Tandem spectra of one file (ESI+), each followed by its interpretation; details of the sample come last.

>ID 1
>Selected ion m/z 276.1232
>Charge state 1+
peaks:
(70.0649,13) C4H8N+
(98.0598,34) C5H8NO+
(114.0549,5) C5H8NO2+
(119.0489,5) C8H7O+
(147.0440,8) C9H7O2+
(162.0311,7)
(175.0388,12) C10H7O3+
(190.0258,49) C10H6O4+•
(205.0495,100) C11H9O4+ (loss of C4H9N)
(208.8824,4)
END
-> Ion C15H18NO4+, likely [M+H]+ of C15H17NO4; structure open. Confidence 0.99. RT 7.3 min.
Ranked candidates for C15H17NO4 [M+H]+: 0.49 COc1cc2c(cc1C=CC(=O)N1CCCC1)OCO2; 0.05 COc1cc(C=CC(=O)N2CCCC2)cc2c1OCO2; 0.46 none of these

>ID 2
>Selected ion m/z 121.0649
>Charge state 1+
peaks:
(51.0228,11) C4H3+ (loss of C4H6O)
(53.0385,11) C4H5+ (loss of C4H4O)
(65.0384,16) C5H5+ (loss of C3H4O)
(77.0384,21) C6H5+ (loss of C2H4O)
(78.0462,100) C6H6+•
(91.0541,67) C7H7+ (loss of CH2O)
(93.0695,5) C7H9+ (loss of CO)
(95.0490,82) C6H7O+ (loss of C2H2)
(103.0545,9) C8H7+ (loss of H2O)
(106.0413,4)
(121.0648,72) C8H9O+ precursor
END
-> Composition C8H9O+; not identified further. Confidence 1.00. RT 7.2 min.

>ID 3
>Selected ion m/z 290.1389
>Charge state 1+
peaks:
(68.0492,20) C4H6N+
(69.0696,16) C5H9+
(84.0807,9) C5H10N+
(96.0444,7) C5H6NO+
(112.0756,18) C6H10NO+
(147.0441,13) C9H7O2+
(161.0597,12) C10H9O2+
(162.0677,15) C10H10O2+•
(175.0392,11) C10H7O3+
(178.0625,12) C10H10O3+•
(190.0260,32) C10H6O4+•
(190.0625,59) C11H10O3+•
(191.0338,16) C10H7O4+ (loss of C6H13N)
(191.0703,7) C11H11O3+ (loss of C5H9NO)
(193.0859,41) C11H13O3+ (loss of C5H7NO)
(205.0497,100) C11H9O4+ (loss of C5H11N)
(206.0575,22) C11H10O4+•
(221.0813,98) C12H13O4+ (loss of C4H7N)
END
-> Ion C16H20NO4+, likely [M+H]+ of C16H19NO4; structure open. Likely class: Cinnamic acids and derivatives. Confidence 0.96. RT 7.3 min.

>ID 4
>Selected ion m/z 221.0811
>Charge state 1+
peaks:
(55.0176,49) C3H3O+
(57.0333,25) C3H5O+
(79.0539,37) C6H7+
(103.0539,30) C8H7+
(105.0695,62) C8H9+
(121.0643,16) C8H9O+
(133.0648,21) C9H9O+ (loss of C3H4O3)
(135.0802,22) C9H11O+ (loss of C3H2O3)
(139.0752,36) C8H11O2+ (loss of C4H2O2)
(148.0518,100) C9H8O2+•
(149.0593,16) C9H9O2+ (loss of C3H4O2)
(161.0593,18) C10H9O2+ (loss of C2H4O2)
(164.0829,17) C10H12O2+•
(165.0546,22) C9H9O3+ (loss of C3H4O)
(167.0701,36) C9H11O3+ (loss of C3H2O)
(176.0469,32) C10H8O3+•
(180.0781,26) C10H12O3+•
(191.0700,25) C11H11O3+ (loss of CH2O)
END
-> Composition C12H13O4+; not identified further. Confidence 1.00. RT 7.2 min.

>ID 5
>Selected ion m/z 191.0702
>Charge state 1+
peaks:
(79.0539,35) C6H7+
(91.0539,53) C7H7+
(92.0618,14) C7H8+•
(95.0489,20) C6H7O+ (loss of C5H4O2)
(102.0462,12) C8H6+•
(103.0539,52) C8H7+ (loss of C3H4O3)
(105.0333,26) C7H5O+ (loss of C4H6O2)
(105.0696,30) C8H9+ (loss of C3H2O3)
(118.0412,19) C8H6O+•
(119.0490,66) C8H7O+ (loss of C3H4O2)
(120.0568,35) C8H8O+•
(132.0569,75) C9H8O+•
(133.0283,46) C8H5O2+ (loss of C3H6O)
(133.0647,16) C9H9O+ (loss of C2H2O2)
(147.0440,20) C9H7O2+ (loss of C2H4O)
(148.0518,100) C9H8O2+•
(160.0518,13) C10H8O2+•
(163.0754,90) C10H11O2+ (loss of CO)
END
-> Composition C11H11O3+; not identified further. Possibly formed in the source. Confidence 1.00. RT 7.2 min.

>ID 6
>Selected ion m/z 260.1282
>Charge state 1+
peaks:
(55.0543,5) C4H7+
(56.0494,3)
(84.0807,7) C5H10N+
(98.0600,6) C5H8NO+
(121.0648,8) C8H9O+
(133.0646,35) C9H9O+
(146.0309,4)
(160.0522,3)
(161.0595,100) C10H9O2+ (loss of C5H9NO)
(163.0752,8) C10H11O2+ (loss of C5H7NO)
(191.0701,49) C11H11O3+ (loss of C4H7N)
(196.1178,4)
END
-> Composition C15H18NO3+; not identified further. Confidence 1.00. RT 7.2 min.

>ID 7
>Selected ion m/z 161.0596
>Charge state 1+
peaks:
(53.0384,3)
(55.0177,3)
(66.0462,8)
(77.0384,4) C6H5+ (loss of C4H4O2)
(78.9303,4)
(79.0540,82) C6H7+ (loss of C4H2O2)
(89.0383,4) C7H5+ (loss of C3H4O2)
(90.0462,36) C7H6+•
(91.0540,6) C7H7+ (loss of C3H2O2)
(95.0489,41) C6H7O+ (loss of C4H2O)
(102.0463,4)
(103.0540,63) C8H7+ (loss of C2H2O2)
(105.0697,26) C8H9+ (loss of C2O2)
(118.0412,79) C8H6O+•
(133.0647,100) C9H9O+ (loss of CO)
(161.0597,5) C10H9O2+ precursor
END
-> Composition C10H9O2+; not identified further. Confidence 0.99. RT 7.2 min.

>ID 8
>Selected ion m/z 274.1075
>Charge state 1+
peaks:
(84.0440,37) C4H6NO+
(112.0754,6) C6H10NO+
(121.0645,6) C8H9O+
(148.0516,6)
(160.0511,3)
(163.0751,35) C10H11O2+
(176.0466,4)
(191.0701,100) C11H11O3+ (loss of C4H5NO)
END
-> Ion C15H16NO4+, likely [M+H]+ of C15H15NO4; structure open. Confidence 0.71. RT 7.2 min.

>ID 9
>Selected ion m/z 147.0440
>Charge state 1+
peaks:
(64.9270,75)
(65.0383,20) C5H5+ (loss of C4H2O2)
(79.0538,10)
(83.0683,4)
(91.0539,100) C7H7+ (loss of C2O2)
(95.0487,3)
(105.9535,10)
(119.0489,24) C8H7O+ (loss of CO)
(123.9641,5)
END
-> Composition C9H7O2+; not identified further. Confidence 1.00. RT 7.3 min.

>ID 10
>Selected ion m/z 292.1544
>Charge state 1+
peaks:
(70.0649,100) C4H8N+
(88.0755,4) C4H10NO+
(121.0647,83) C8H9O+
(130.0862,53) C6H12NO2+
END
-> Composition C16H22NO4+; not identified further. Likely class: Phenol ethers. Confidence 1.00. RT 7.2 min.

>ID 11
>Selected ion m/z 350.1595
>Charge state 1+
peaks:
(162.0677,5)
(178.0627,3)
(190.0626,27) C11H10O3+•
(191.0340,6) C10H7O4+
(193.0862,23) C11H13O3+
(206.0576,10)
(221.0811,100) C12H13O4+
END
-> Composition C18H24NO6+; not identified further. Confidence 1.00. RT 7.2 min.

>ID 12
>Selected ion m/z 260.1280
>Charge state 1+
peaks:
(70.0654,100) C4H8N+
(88.0761,4) C4H10NO+
(91.0546,7) C7H7+
(105.0704,51) C8H9+
(130.0871,29)
(193.0773,4)
END
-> Composition C15H18NO3+; not identified further. Confidence 0.98. RT 7.3 min.

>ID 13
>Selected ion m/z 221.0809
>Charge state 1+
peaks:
(79.0540,18) C6H7+
(91.0540,24) C7H7+
(102.0462,28) C8H6+•
(107.0489,26) C7H7O+
(119.0490,38) C8H7O+
(130.0412,33) C9H6O+•
(132.0569,22) C9H8O+•
(135.0440,48) C8H7O2+ (loss of C4H6O2)
(147.0440,100) C9H7O2+ (loss of C3H6O2)
(149.0597,23) C9H9O2+ (loss of C3H4O2)
(160.0520,17) C10H8O2+•
(161.0597,19) C10H9O2+ (loss of C2H4O2)
(162.0675,52) C10H10O2+•
(163.0390,99) C9H7O3+ (loss of C3H6O)
(175.0392,35) C10H7O3+ (loss of C2H6O)
(178.0626,35) C10H10O3+•
(190.0625,44) C11H10O3+•
(193.0863,17) C11H13O3+ (loss of CO)
END
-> Composition C12H13O4+; not identified further. Likely class: Cinnamic acids and derivatives. Confidence 1.00. RT 7.2 min.

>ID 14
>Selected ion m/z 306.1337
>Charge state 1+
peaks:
(70.0647,13) C4H8N+
(72.0806,3)
(84.0439,27) C4H6NO+
(98.0597,29) C5H8NO+
(119.0490,13) C8H7O+
(121.0644,5) C8H9O+
(147.0437,15) C9H7O2+
(161.0591,8) C10H9O2+
(175.0388,19) C10H7O3+
(177.0536,5) C10H9O3+
(181.0857,40) C10H13O3+
(190.0618,3)
(192.0413,9)
(207.0655,12) C11H11O4+ (loss of C5H9NO)
(208.0723,6)
(220.0367,82) C11H8O5+•
(223.0967,12) C12H15O4+ (loss of C4H5NO)
(235.0602,100) C12H11O5+ (loss of C4H9N)
END
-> Ion C16H20NO5+, likely [M+H]+ of C16H19NO5; structure open. Confidence 0.94. RT 7.1 min.
Ranked candidates for C16H19NO5 [M+H]+: 0.14 1-[3-(3,4,5-trimethoxyphenyl)propanoyl]-2H-pyrrol-5-one, COc1cc(CCC(=O)N2CC=CC2=O)cc(OC)c1OC; 0.86 none of these

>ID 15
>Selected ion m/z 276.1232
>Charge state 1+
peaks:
(70.0648,11) C4H8N+
(98.0598,35) C5H8NO+
(119.0488,5) C8H7O+
(147.0439,11) C9H7O2+
(162.0311,8)
(175.0390,13) C10H7O3+
(177.0545,3)
(180.8882,4)
(190.0260,47) C10H6O4+•
(205.0497,100) C11H9O4+ (loss of C4H9N)
(208.8828,4)
END
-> Ion C15H18NO4+, likely [M+H]+ of C15H17NO4; structure open. Confidence 0.99. RT 7.2 min.
Ranked candidates for C15H17NO4 [M+H]+: 0.49 COc1cc2c(cc1C=CC(=O)N1CCCC1)OCO2; 0.05 COc1cc(C=CC(=O)N2CCCC2)cc2c1OCO2; 0.46 none of these

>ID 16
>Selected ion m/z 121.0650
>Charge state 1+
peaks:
(51.0228,8) C4H3+ (loss of C4H6O)
(53.0384,8) C4H5+ (loss of C4H4O)
(65.0383,16) C5H5+ (loss of C3H4O)
(77.0383,10) C6H5+ (loss of C2H4O)
(78.0461,100) C6H6+•
(91.0539,65) C7H7+ (loss of CH2O)
(93.0696,4)
(95.0489,79) C6H7O+ (loss of C2H2)
(103.0538,6) C8H7+ (loss of H2O)
(106.0412,7)
(121.0646,62) C8H9O+ precursor
END
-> Composition C8H9O+; not identified further. Confidence 1.00. RT 7.3 min.

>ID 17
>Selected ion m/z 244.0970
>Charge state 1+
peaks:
(63.0903,4)
(70.0285,6) C3H4NO+
(82.0285,100) C4H4NO+
(121.0648,15) C8H9O+
(133.0649,20) C9H9O+
(161.0596,38) C10H9O2+ (loss of C4H5NO)
(163.0753,13) C10H11O2+ (loss of C4H3NO)
(171.0800,8) C12H11O+ (loss of C2H3NO2)
(174.8069,5)
(226.0861,8) C14H12NO2+ (loss of H2O)
END
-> Ion C14H14NO3+, likely [M+H]+ of C14H13NO3; structure open. Confidence 0.93. RT 7.2 min.

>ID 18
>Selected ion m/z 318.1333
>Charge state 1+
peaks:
(89.0383,5) C7H5+
(117.0332,23) C8H5O+
(145.0282,94) C9H5O2+
(147.0438,6) C9H7O2+
(149.0596,5) C9H9O2+
(177.0547,100) C10H9O3+
END
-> Composition C17H20NO5+; not identified further. Confidence 0.95. RT 7.2 min.

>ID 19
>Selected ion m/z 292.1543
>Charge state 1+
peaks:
(70.0648,100) C4H8N+
(88.0754,5) C4H10NO+
(121.0646,86) C8H9O+
(130.0861,58) C6H12NO2+
END
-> Composition C16H22NO4+; not identified further. Likely class: Phenol ethers. Confidence 1.00. RT 7.2 min.

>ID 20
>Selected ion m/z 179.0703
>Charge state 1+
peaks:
(55.9342,43)
(65.0384,5) C5H5+
(91.0539,100) C7H7+ (loss of C3H4O3)
(96.9608,4)
(119.0489,90) C8H7O+ (loss of C2H4O2)
(128.9507,7)
(147.0440,37) C9H7O2+ (loss of CH4O)
(151.0753,7) C9H11O2+ (loss of CO)
END
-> Composition C10H11O3+; not identified further. Confidence 1.00. RT 7.3 min.
Ranked candidates for C10H10O3 [M+H]+: 0.06 Coniferyl aldehyde, COc1cc(C=CC=O)ccc1O; 0.05 CC=CC1=CC(=O)C(OC)=CC1=O (in silico); 0.89 none of these

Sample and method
Species: Piper
Acquired on: Orbitrap ID-X
Preparation in this study: Leaf tissue extracted with ethanol/water (75:25); LC-HRMS on Orbitrap ID-X, dd-MS2 acquisition, 1 uL injection.
Run details: method: LC-HRMS Orbitrap ID-X, dd-MS2, 1 uL injection; extract: ethanol/water 75:25; material: leaf
Data set: Piper Plants LC-HRMS Screening
MassIVE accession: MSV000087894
